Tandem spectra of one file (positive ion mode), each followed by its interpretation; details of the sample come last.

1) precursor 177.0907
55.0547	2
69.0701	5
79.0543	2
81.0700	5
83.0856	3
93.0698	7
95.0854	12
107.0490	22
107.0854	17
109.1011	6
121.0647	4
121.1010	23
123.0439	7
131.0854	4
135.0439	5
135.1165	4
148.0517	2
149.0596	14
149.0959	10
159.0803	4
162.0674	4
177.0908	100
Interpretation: Composition C11H13O2+; not identified further. (p = 0.99). RT = 5.7 min.
Peak assignments: 55.0547: C4H7+; 69.0701: C5H9+; 79.0543: C6H7+ (loss of C5H6O2); 81.0700: C6H9+ (loss of C5H4O2); 93.0698: C7H9+ (loss of C4H4O2); 95.0854: C7H11+ (loss of C4H2O2); 107.0490: C7H7O+ (loss of C4H6O); 107.0854: C8H11+ (loss of C3H2O2); 121.0647: C8H9O+ (loss of C3H4O); 121.1010: C9H13+ (loss of C2O2); 123.0439: C7H7O2+ (loss of C4H6); 131.0854: C10H11+ (loss of CH2O2); 135.0439: C8H7O2+ (loss of C3H6); 149.0596: C9H9O2+ (loss of C2H4); 149.0959: C10H13O+ (loss of CO); 159.0803: C11H11O+ (loss of H2O); 162.0674: C10H10O2+•; 177.0908: C11H13O2+ (precursor)

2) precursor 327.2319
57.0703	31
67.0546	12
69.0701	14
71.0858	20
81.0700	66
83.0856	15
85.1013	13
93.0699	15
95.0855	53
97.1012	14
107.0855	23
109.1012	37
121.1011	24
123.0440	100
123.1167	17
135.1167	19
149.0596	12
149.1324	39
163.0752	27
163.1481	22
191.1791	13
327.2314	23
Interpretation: Composition C22H31O2+; not identified further. Likely class: Prenol lipids. (p = 0.99). RT = 5.7 min.
Peak assignments: 57.0703: C4H9+; 67.0546: C5H7+; 69.0701: C5H9+; 71.0858: C5H11+; 81.0700: C6H9+; 83.0856: C6H11+; 85.1013: C6H13+; 93.0699: C7H9+; 95.0855: C7H11+; 97.1012: C7H13+; 107.0855: C8H11+; 109.1012: C8H13+; 121.1011: C9H13+; 123.0440: C7H7O2+; 123.1167: C9H15+; 135.1167: C10H15+; 149.0596: C9H9O2+; 149.1324: C11H17+; 163.0752: C10H11O2+; 163.1481: C12H19+; 191.1791: C14H23+; 327.2314: C22H31O2+ (precursor)

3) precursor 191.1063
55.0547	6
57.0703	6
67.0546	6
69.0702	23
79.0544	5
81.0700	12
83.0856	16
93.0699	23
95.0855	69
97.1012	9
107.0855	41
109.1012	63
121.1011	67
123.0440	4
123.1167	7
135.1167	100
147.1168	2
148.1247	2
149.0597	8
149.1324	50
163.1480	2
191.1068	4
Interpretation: C12H15O2+; most likely C12H14O2 as [M+H]+. No structure assigned. (p = 0.71). RT = 5.9 min.
Peak assignments: 55.0547: C4H7+; 57.0703: C4H9+; 67.0546: C5H7+; 69.0702: C5H9+; 79.0544: C6H7+; 81.0700: C6H9+; 83.0856: C6H11+; 93.0699: C7H9+ (loss of C5H6O2); 95.0855: C7H11+ (loss of C5H4O2); 107.0855: C8H11+ (loss of C4H4O2); 109.1012: C8H13+ (loss of C4H2O2); 121.1011: C9H13+ (loss of C3H2O2); 135.1167: C10H15+ (loss of C2O2); 149.0597: C9H9O2+ (loss of C3H6); 191.1068: C12H15O2+ (precursor)

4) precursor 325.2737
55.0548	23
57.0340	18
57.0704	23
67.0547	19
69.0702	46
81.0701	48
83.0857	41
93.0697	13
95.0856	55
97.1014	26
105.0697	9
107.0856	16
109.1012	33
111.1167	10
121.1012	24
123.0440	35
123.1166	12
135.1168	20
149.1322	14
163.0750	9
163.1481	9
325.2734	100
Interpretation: Composition C20H37O3+; not identified further. (p = 1.00). RT = 6.0 min.
Peak assignments: 55.0548: C4H7+; 57.0340: C3H5O+; 57.0704: C4H9+; 67.0547: C5H7+; 69.0702: C5H9+; 81.0701: C6H9+; 83.0857: C6H11+; 93.0697: C7H9+; 95.0856: C7H11+; 97.1014: C7H13+; 105.0697: C8H9+; 107.0856: C8H11+; 109.1012: C8H13+; 111.1167: C8H15+; 121.1012: C9H13+; 123.0440: C7H7O2+; 123.1166: C9H15+; 135.1168: C10H15+; 149.1322: C11H17+; 163.1481: C12H19+; 325.2734: C20H37O3+ (precursor)

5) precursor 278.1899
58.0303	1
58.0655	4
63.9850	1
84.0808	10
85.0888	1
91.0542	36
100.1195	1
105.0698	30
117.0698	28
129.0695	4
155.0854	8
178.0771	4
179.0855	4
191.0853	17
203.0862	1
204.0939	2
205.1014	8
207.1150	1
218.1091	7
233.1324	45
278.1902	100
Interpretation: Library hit: Amitriptyline; C20H23N; [M+H]+; CN(C)CCC=C1c2ccccc2CCc2ccccc21. RT = 5.7 min.
Peak assignments: 58.0655: C3H8N+ dimethyliminium; 84.0808: C5H10N+; 91.0542: C7H7+ benzyl/tropylium; 105.0698: C8H9+; 117.0698: C9H9+; 129.0695: C10H9+; 155.0854: C12H11+; 179.0855: C14H11+ (loss of C6H13N); 191.0853: C15H11+ (loss of C5H13N); 205.1014: C16H13+ (*C=C1c2ccccc2CCc2ccccc21); 218.1091: C17H14+•; 233.1324: C18H17+ (loss of C2H7N); 278.1902: C20H24N+ (precursor)

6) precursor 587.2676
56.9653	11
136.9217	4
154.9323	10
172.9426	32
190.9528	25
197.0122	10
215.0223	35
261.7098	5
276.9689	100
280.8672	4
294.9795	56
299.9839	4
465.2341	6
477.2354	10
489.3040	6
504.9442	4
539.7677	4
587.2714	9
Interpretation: Unknown. RT = 5.8 min

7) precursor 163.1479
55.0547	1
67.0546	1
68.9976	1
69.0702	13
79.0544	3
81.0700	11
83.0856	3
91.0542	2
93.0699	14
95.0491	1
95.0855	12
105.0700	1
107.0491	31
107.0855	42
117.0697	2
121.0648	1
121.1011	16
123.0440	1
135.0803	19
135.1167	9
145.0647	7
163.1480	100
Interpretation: Composition C12H19+; not identified further. (p = 1.00). RT = 5.9 min.
Peak assignments: 69.0702: C5H9+ (loss of C7H10); 79.0544: C6H7+ (loss of C6H12); 81.0700: C6H9+ (loss of C6H10); 83.0856: C6H11+ (loss of C6H8); 91.0542: C7H7+ (loss of C5H12); 93.0699: C7H9+ (loss of C5H10); 95.0855: C7H11+ (loss of C5H8); 107.0855: C8H11+ (loss of C4H8); 121.1011: C9H13+ (loss of C3H6); 135.1167: C10H15+ (loss of C2H4); 163.1480: C12H19+ (precursor)

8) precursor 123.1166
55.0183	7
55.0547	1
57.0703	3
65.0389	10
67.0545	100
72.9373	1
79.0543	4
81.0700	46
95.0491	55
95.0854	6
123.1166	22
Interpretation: Composition C9H15+; not identified further. (p = 0.98). RT = 5.7 min.
Peak assignments: 65.0389: C5H5+ (loss of C4H10); 67.0545: C5H7+ (loss of C4H8); 81.0700: C6H9+ (loss of C3H6); 95.0854: C7H11+ (loss of C2H4); 123.1166: C9H15+ (precursor)

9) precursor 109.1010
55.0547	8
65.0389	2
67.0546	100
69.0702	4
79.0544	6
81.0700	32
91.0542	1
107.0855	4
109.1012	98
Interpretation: Composition C8H13+; not identified further. (p = 1.00). RT = 5.7 min.
Peak assignments: 55.0547: C4H7+ (loss of C4H6); 67.0546: C5H7+ (loss of C3H6); 69.0702: C5H9+ (loss of C3H4); 79.0544: C6H7+ (loss of C2H6); 81.0700: C6H9+ (loss of C2H4); 109.1012: C8H13+ (precursor)

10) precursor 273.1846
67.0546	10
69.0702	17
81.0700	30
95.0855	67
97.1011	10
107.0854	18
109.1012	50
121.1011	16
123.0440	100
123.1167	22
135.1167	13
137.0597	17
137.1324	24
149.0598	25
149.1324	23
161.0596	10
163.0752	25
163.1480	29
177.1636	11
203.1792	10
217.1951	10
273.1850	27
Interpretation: Composition C18H25O2+; not identified further. (p = 0.99). RT = 5.7 min.
Peak assignments: 67.0546: C5H7+; 69.0702: C5H9+; 81.0700: C6H9+; 95.0855: C7H11+; 97.1011: C7H13+; 107.0854: C8H11+; 109.1012: C8H13+; 121.1011: C9H13+; 123.0440: C7H7O2+; 123.1167: C9H15+; 135.1167: C10H15+; 137.0597: C8H9O2+; 137.1324: C10H17+; 149.0598: C9H9O2+; 149.1324: C11H17+; 161.0596: C10H9O2+; 163.0752: C10H11O2+; 163.1480: C12H19+; 177.1636: C13H21+ (loss of C5H4O2); 203.1792: C15H23+ (loss of C3H2O2); 217.1951: C16H25+ (loss of C2O2); 273.1850: C18H25O2+ (precursor)
Candidates for C18H24O2 [M+H]+, with the chance of each: 3-Hydroxybakuchiol, C=CC(C)(C=Cc1ccc(O)c(O)c1)CCC=C(C)C, p=14%; none of these, p=86%

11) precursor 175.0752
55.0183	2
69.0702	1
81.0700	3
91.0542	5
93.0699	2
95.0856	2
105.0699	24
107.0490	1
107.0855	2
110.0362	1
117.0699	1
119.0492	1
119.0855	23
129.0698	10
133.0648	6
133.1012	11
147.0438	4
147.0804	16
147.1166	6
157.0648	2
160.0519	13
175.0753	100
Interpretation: Composition C11H11O2+; not identified further. (p = 1.00). RT = 5.8 min.
Peak assignments: 55.0183: C3H3O+; 91.0542: C7H7+ (loss of C4H4O2); 93.0699: C7H9+ (loss of C4H2O2); 105.0699: C8H9+ (loss of C3H2O2); 107.0490: C7H7O+ (loss of C4H4O); 117.0699: C9H9+ (loss of C2H2O2); 119.0492: C8H7O+ (loss of C3H4O); 119.0855: C9H11+ (loss of C2O2); 129.0698: C10H9+ (loss of CH2O2); 133.0648: C9H9O+ (loss of C2H2O); 147.0438: C9H7O2+ (loss of C2H4); 147.0804: C10H11O+ (loss of CO); 157.0648: C11H9O+ (loss of H2O); 160.0519: C10H8O2+•; 175.0753: C11H11O2+ (precursor)

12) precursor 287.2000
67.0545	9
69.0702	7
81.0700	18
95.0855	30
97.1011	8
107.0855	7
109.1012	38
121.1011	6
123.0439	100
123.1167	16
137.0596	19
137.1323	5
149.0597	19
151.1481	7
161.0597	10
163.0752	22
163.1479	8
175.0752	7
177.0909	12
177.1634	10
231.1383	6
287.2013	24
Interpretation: Composition C19H27O2+; not identified further. (p = 0.99). RT = 5.7 min.
Peak assignments: 67.0545: C5H7+; 69.0702: C5H9+; 81.0700: C6H9+; 95.0855: C7H11+; 97.1011: C7H13+; 107.0855: C8H11+; 109.1012: C8H13+; 121.1011: C9H13+; 123.0439: C7H7O2+; 123.1167: C9H15+; 137.0596: C8H9O2+; 137.1323: C10H17+; 149.0597: C9H9O2+; 151.1481: C11H19+; 161.0597: C10H9O2+; 163.0752: C10H11O2+; 163.1479: C12H19+; 175.0752: C11H11O2+; 177.0909: C11H13O2+; 177.1634: C13H21+; 231.1383: C15H19O2+ (loss of C4H8); 287.2013: C19H27O2+ (precursor)

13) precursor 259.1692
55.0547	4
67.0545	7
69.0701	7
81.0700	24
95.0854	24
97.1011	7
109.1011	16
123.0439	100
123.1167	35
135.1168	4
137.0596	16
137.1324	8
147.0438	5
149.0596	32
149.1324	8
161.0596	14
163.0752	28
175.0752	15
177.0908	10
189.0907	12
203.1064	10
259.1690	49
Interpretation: Composition C17H23O2+; not identified further. (p = 1.00). RT = 5.7 min.
Peak assignments: 67.0545: C5H7+; 69.0701: C5H9+; 81.0700: C6H9+; 95.0854: C7H11+; 97.1011: C7H13+; 109.1011: C8H13+; 123.0439: C7H7O2+; 123.1167: C9H15+; 137.0596: C8H9O2+; 137.1324: C10H17+; 147.0438: C9H7O2+; 149.0596: C9H9O2+; 149.1324: C11H17+; 161.0596: C10H9O2+ (loss of C7H14); 163.0752: C10H11O2+ (loss of C7H12); 175.0752: C11H11O2+ (loss of C6H12); 177.0908: C11H13O2+ (loss of C6H10); 189.0907: C12H13O2+ (loss of C5H10); 203.1064: C13H15O2+ (loss of C4H8); 259.1690: C17H23O2+ (precursor)

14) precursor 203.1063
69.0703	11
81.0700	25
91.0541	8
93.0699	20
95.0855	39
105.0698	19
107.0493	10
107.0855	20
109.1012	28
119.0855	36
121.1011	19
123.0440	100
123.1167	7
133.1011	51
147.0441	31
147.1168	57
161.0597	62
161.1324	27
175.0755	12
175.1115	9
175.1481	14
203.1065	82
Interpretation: Ion formula probably C13H15O2+. (p = 0.69). RT = 6.0 min.
Peak assignments: 69.0703: C5H9+; 81.0700: C6H9+; 91.0541: C7H7+; 93.0699: C7H9+; 95.0855: C7H11+; 105.0698: C8H9+ (loss of C5H6O2); 107.0493: C7H7O+ (loss of C6H8O); 107.0855: C8H11+ (loss of C5H4O2); 119.0855: C9H11+ (loss of C4H4O2); 121.1011: C9H13+ (loss of C4H2O2); 123.0440: C7H7O2+ (loss of C6H8); 133.1011: C10H13+ (loss of C3H2O2); 147.0441: C9H7O2+ (loss of C4H8); 147.1168: C11H15+ (loss of C2O2); 161.0597: C10H9O2+ (loss of C3H6); 175.0755: C11H11O2+ (loss of C2H4); 175.1115: C12H15O+ (loss of CO); 203.1065: C13H15O2+ (precursor)

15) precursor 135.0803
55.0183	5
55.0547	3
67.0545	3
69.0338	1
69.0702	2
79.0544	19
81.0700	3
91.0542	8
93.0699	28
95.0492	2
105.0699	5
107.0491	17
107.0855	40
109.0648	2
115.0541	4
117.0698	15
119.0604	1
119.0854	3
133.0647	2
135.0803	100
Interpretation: Composition C9H11O+; not identified further. (p = 1.00). RT = 5.9 min.
Peak assignments: 55.0183: C3H3O+ (loss of C6H8); 55.0547: C4H7+ (loss of C5H4O); 67.0545: C5H7+ (loss of C4H4O); 69.0702: C5H9+ (loss of C4H2O); 79.0544: C6H7+ (loss of C3H4O); 81.0700: C6H9+ (loss of C3H2O); 91.0542: C7H7+ (loss of C2H4O); 93.0699: C7H9+ (loss of C2H2O); 95.0492: C6H7O+ (loss of C3H4); 105.0699: C8H9+ (loss of CH2O); 107.0491: C7H7O+ (loss of C2H4); 107.0855: C8H11+ (loss of CO); 109.0648: C7H9O+ (loss of C2H2); 117.0698: C9H9+ (loss of H2O); 135.0803: C9H11O+ (precursor)

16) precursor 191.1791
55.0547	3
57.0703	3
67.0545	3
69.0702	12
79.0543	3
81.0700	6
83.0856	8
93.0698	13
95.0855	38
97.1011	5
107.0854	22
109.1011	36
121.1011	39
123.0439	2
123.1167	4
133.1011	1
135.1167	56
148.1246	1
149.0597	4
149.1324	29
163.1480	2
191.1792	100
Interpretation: Composition C14H23+; not identified further. (p = 1.00). RT = 5.7 min.
Peak assignments: 55.0547: C4H7+; 57.0703: C4H9+; 67.0545: C5H7+; 69.0702: C5H9+; 79.0543: C6H7+; 81.0700: C6H9+; 83.0856: C6H11+; 93.0698: C7H9+ (loss of C7H14); 95.0855: C7H11+ (loss of C7H12); 97.1011: C7H13+ (loss of C7H10); 107.0854: C8H11+ (loss of C6H12); 109.1011: C8H13+ (loss of C6H10); 121.1011: C9H13+ (loss of C5H10); 123.1167: C9H15+ (loss of C5H8); 135.1167: C10H15+ (loss of C4H8); 149.1324: C11H17+ (loss of C3H6); 191.1792: C14H23+ (precursor)

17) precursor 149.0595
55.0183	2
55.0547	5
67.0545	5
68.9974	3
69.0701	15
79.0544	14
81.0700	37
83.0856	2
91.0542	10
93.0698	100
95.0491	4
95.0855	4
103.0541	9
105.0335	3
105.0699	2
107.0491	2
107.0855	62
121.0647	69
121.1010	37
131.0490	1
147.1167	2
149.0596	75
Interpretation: Composition C9H9O2+; not identified further. (p = 1.00) Co-elutes with scan 12, which gives this ion as a fragment: possibly formed in the source. RT = 5.7 min.
Peak assignments: 67.0545: C5H7+ (loss of C4H2O2); 79.0544: C6H7+ (loss of C3H2O2); 91.0542: C7H7+ (loss of C2H2O2); 93.0698: C7H9+ (loss of C2O2); 95.0491: C6H7O+ (loss of C3H2O); 103.0541: C8H7+ (loss of CH2O2); 121.0647: C8H9O+ (loss of CO); 149.0596: C9H9O2+ (precursor)

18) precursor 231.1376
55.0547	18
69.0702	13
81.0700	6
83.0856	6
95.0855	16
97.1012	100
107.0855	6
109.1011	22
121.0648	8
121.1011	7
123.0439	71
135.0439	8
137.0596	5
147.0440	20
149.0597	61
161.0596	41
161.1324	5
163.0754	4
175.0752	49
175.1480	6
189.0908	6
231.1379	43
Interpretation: Composition C15H19O2+; not identified further. (p = 1.00). RT = 5.7 min.
Peak assignments: 55.0547: C4H7+; 69.0702: C5H9+; 81.0700: C6H9+; 83.0856: C6H11+; 95.0855: C7H11+; 97.1012: C7H13+; 107.0855: C8H11+; 109.1011: C8H13+; 121.0648: C8H9O+; 121.1011: C9H13+; 123.0439: C7H7O2+; 135.0439: C8H7O2+ (loss of C7H12); 137.0596: C8H9O2+ (loss of C7H10); 147.0440: C9H7O2+ (loss of C6H12); 149.0597: C9H9O2+ (loss of C6H10); 161.0596: C10H9O2+ (loss of C5H10); 161.1324: C12H17+ (loss of C3H2O2); 163.0754: C10H11O2+ (loss of C5H8); 175.0752: C11H11O2+ (loss of C4H8); 175.1480: C13H19+ (loss of C2O2); 189.0908: C12H13O2+ (loss of C3H6); 231.1379: C15H19O2+ (precursor)

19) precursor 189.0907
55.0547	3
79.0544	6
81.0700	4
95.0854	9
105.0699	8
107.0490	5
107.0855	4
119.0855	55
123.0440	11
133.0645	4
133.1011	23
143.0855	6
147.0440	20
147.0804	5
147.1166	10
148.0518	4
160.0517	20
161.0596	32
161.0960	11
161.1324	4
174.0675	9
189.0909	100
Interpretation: Ion formula probably C12H13O2+. (p = 0.70). RT = 5.8 min.
Peak assignments: 55.0547: C4H7+; 79.0544: C6H7+; 81.0700: C6H9+; 105.0699: C8H9+ (loss of C4H4O2); 107.0490: C7H7O+ (loss of C5H6O); 107.0855: C8H11+ (loss of C4H2O2); 119.0855: C9H11+ (loss of C3H2O2); 123.0440: C7H7O2+ (loss of C5H6); 133.0645: C9H9O+ (loss of C3H4O); 133.1011: C10H13+ (loss of C2O2); 143.0855: C11H11+ (loss of CH2O2); 147.0440: C9H7O2+ (loss of C3H6); 147.0804: C10H11O+ (loss of C2H2O); 160.0517: C10H8O2+•; 161.0596: C10H9O2+ (loss of C2H4); 161.0960: C11H13O+ (loss of CO); 174.0675: C11H10O2+•; 189.0909: C12H13O2+ (precursor)

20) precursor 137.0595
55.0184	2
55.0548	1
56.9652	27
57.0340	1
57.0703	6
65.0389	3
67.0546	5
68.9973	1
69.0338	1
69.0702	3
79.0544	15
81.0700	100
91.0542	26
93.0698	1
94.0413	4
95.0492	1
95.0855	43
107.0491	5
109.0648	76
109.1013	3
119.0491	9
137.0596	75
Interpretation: Composition C8H9O2+; not identified further. (p = 1.00). RT = 5.8 min.
Peak assignments: 67.0546: C5H7+ (loss of C3H2O2); 79.0544: C6H7+ (loss of C2H2O2); 81.0700: C6H9+ (loss of C2O2); 91.0542: C7H7+ (loss of CH2O2); 107.0491: C7H7O+ (loss of CH2O); 109.0648: C7H9O+ (loss of CO); 119.0491: C8H7O+ (loss of H2O); 137.0596: C8H9O2+ (precursor)

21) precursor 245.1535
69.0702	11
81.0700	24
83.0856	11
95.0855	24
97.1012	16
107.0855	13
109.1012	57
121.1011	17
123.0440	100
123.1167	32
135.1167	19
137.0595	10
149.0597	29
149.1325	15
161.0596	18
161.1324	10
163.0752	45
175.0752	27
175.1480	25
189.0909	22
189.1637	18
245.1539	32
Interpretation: Composition C16H21O2+; not identified further. (p = 0.99). RT = 5.7 min.
Peak assignments: 69.0702: C5H9+; 81.0700: C6H9+; 83.0856: C6H11+; 95.0855: C7H11+; 97.1012: C7H13+; 107.0855: C8H11+; 109.1012: C8H13+; 121.1011: C9H13+; 123.0440: C7H7O2+; 123.1167: C9H15+; 135.1167: C10H15+; 137.0595: C8H9O2+; 149.0597: C9H9O2+ (loss of C7H12); 149.1325: C11H17+ (loss of C5H4O2); 161.0596: C10H9O2+ (loss of C6H12); 161.1324: C12H17+ (loss of C4H4O2); 163.0752: C10H11O2+ (loss of C6H10); 175.0752: C11H11O2+ (loss of C5H10); 175.1480: C13H19+ (loss of C3H2O2); 189.0909: C12H13O2+ (loss of C4H8); 189.1637: C14H21+ (loss of C2O2); 245.1539: C16H21O2+ (precursor)

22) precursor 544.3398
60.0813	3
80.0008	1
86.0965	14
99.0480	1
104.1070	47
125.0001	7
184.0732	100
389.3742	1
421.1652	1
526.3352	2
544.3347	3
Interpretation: Fragments are those of a lysophosphatidylcholine. Mass fits LPC 20:4, C28H50NO7P, as [M+H]+. RT = 6.0 min.
Peak assignments: 86.0965: C5H12N+; 104.1070: C5H14NO+; 125.0001: C2H6O4P+; 184.0732: C5H15NO4P+; 544.3347: C28H51NO7P+ (precursor)

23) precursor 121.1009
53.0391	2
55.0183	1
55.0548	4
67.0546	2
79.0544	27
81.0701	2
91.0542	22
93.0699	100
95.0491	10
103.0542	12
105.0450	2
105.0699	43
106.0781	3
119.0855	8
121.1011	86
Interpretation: Composition C9H13+; not identified further. Possibly formed in the source. (p = 1.00). RT = 5.9 min.
Peak assignments: 55.0548: C4H7+ (loss of C5H6); 79.0544: C6H7+ (loss of C3H6); 91.0542: C7H7+ (loss of C2H6); 93.0699: C7H9+ (loss of C2H4); 105.0699: C8H9+ (loss of CH4); 121.1011: C9H13+ (precursor)

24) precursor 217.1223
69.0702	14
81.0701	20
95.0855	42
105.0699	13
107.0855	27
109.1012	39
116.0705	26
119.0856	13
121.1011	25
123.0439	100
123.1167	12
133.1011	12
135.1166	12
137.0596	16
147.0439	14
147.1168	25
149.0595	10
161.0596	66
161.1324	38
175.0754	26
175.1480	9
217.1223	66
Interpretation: Composition C14H17O2+; not identified further. (p = 0.98). RT = 5.8 min.
Peak assignments: 69.0702: C5H9+; 81.0701: C6H9+; 95.0855: C7H11+; 105.0699: C8H9+; 107.0855: C8H11+; 109.1012: C8H13+; 119.0856: C9H11+ (loss of C5H6O2); 121.1011: C9H13+ (loss of C5H4O2); 123.0439: C7H7O2+ (loss of C7H10); 133.1011: C10H13+ (loss of C4H4O2); 135.1166: C10H15+ (loss of C4H2O2); 137.0596: C8H9O2+ (loss of C6H8); 147.0439: C9H7O2+ (loss of C5H10); 147.1168: C11H15+ (loss of C3H2O2); 149.0595: C9H9O2+ (loss of C5H8); 161.0596: C10H9O2+ (loss of C4H8); 161.1324: C12H17+ (loss of C2O2); 175.0754: C11H11O2+ (loss of C3H6); 217.1223: C14H17O2+ (precursor)

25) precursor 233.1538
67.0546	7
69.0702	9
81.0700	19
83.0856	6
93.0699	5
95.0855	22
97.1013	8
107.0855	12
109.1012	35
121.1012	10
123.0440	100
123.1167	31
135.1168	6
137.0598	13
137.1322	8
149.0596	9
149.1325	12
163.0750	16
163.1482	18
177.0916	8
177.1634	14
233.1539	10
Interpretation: Composition C15H21O2+; not identified further. (p = 0.99). RT = 6.0 min.
Peak assignments: 67.0546: C5H7+; 69.0702: C5H9+; 81.0700: C6H9+; 83.0856: C6H11+; 93.0699: C7H9+; 95.0855: C7H11+; 97.1013: C7H13+; 107.0855: C8H11+; 109.1012: C8H13+; 121.1012: C9H13+; 123.0440: C7H7O2+; 123.1167: C9H15+; 135.1168: C10H15+ (loss of C5H6O2); 137.0598: C8H9O2+ (loss of C7H12); 137.1322: C10H17+ (loss of C5H4O2); 149.0596: C9H9O2+ (loss of C6H12); 149.1325: C11H17+ (loss of C4H4O2); 163.0750: C10H11O2+ (loss of C5H10); 163.1482: C12H19+ (loss of C3H2O2); 177.0916: C11H13O2+ (loss of C4H8); 177.1634: C13H21+ (loss of C2O2); 233.1539: C15H21O2+ (precursor)
Candidates for C15H20O2 [M+H]+, with the chance of each: CCCC=CC=CCCc1cc(O)cc(O)c1, p=24%; 2-methyl-2-(3-methylbut-2-enyl)-3,4-dihydrochromen-6-ol, CC(C)=CCC1(C)CCc2cc(O)ccc2O1, p=5%; 2-(4-methylpent-3-enyl)-3,4-dihydro-2H-chromen-6-ol, CC(C)=CCCC1CCc2cc(O)ccc2O1, p=3%; none of these, p=68%

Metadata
Source given for the study: environmental samples
MS platform: Q Exactive
Preparation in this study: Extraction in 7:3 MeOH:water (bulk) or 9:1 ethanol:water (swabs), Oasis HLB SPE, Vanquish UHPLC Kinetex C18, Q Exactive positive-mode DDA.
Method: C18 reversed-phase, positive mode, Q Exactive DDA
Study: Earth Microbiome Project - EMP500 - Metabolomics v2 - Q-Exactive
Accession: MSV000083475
